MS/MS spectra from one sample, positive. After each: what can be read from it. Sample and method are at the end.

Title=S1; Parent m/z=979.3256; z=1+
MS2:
pico 185.0785 intens. 4
pico 186.0819 intens. 1
pico 347.1339 intens. 1
pico 496.2036 intens. 1
pico 498.1507 intens. 12 [C26H26O10+•]
pico 498.2047 intens. 1
pico 498.6532 intens. 3
pico 499.1522 intens. 2
pico 501.0798 intens. 1
pico 501.1578 intens. 100
pico 502.1591 intens. 18
pico 503.1569 intens. 4 [C16H32NaO16+]
pico 517.1245 intens. 1
pico 737.2363 intens. 4
pico 737.7435 intens. 2
-> Ion formula C40H60NaO26+; adduct and structure open. Estimated probability 0.97. Retention time: 2.0 min.

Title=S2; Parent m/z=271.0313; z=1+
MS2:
pico 92.0498 intens. 4
pico 96.0455 intens. 2
pico 108.0448 intens. 12 [C6H6NO+ (C3H5N3OS2 lost)]
pico 109.0483 intens. 1
pico 116.0290 intens. 6
pico 126.0319 intens. 1
pico 156.0103 intens. 100 [C6H6NO2S+ (*S(=O)(=O)c1ccc(N)cc1)]
pico 157.0143 intens. 8
pico 158.0036 intens. 4
pico 169.0568 intens. 1
pico 177.9745 intens. 2
pico 194.0900 intens. 1
pico 228.0809 intens. 1
pico 250.0784 intens. 1
pico 253.1025 intens. 2
pico 271.0314 intens. 48 [precursor]
-> Best structure, with high confidence: sulfamethizole, Cc1nnc(NS(=O)(=O)c2ccc(N)cc2)s1 (C9H10N4O2S2, [M+H]+). Likely class: Benzene and substituted derivatives. Estimated probability 0.94. Retention time: 2.1 min.
Candidates for C9H10N4O2S2 [M+H]+, with the chance of each: sulfamethizole, Cc1nnc(NS(=O)(=O)c2ccc(N)cc2)s1: 0.94; other: 0.06

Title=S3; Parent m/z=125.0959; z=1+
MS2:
pico 79.0544 intens. 5 [C6H7+ (C2H6O lost)]
pico 83.0518 intens. 9
pico 84.9575 intens. 5
pico 97.0485 intens. 4
pico 97.0649 intens. 21 [C6H9O+ (C2H4 lost)]
pico 98.0683 intens. 6
pico 107.0849 intens. 34 [C8H11+ (H2O lost)]
pico 109.0239 intens. 5
pico 109.0650 intens. 5 [C7H9O+ (CH4 lost)]
pico 113.0606 intens. 5
pico 125.0954 intens. 100 [precursor]
-> Ion C8H13O+, likely [M+H]+ of C8H12O; structure open. Estimated probability 0.96. Retention time: 0.8 min.
Candidates for C8H12O [M+H]+, with the chance of each: 2-butylfuran, CCCCc1ccco1: 0.33; 1-ethenylcyclohex-3-en-1-ol, C=CC1(O)CC=CCC1: 0.05; 1-ethenylcyclohex-2-en-1-ol, C=CC1(O)C=CCCC1: 0.04; other: 0.58
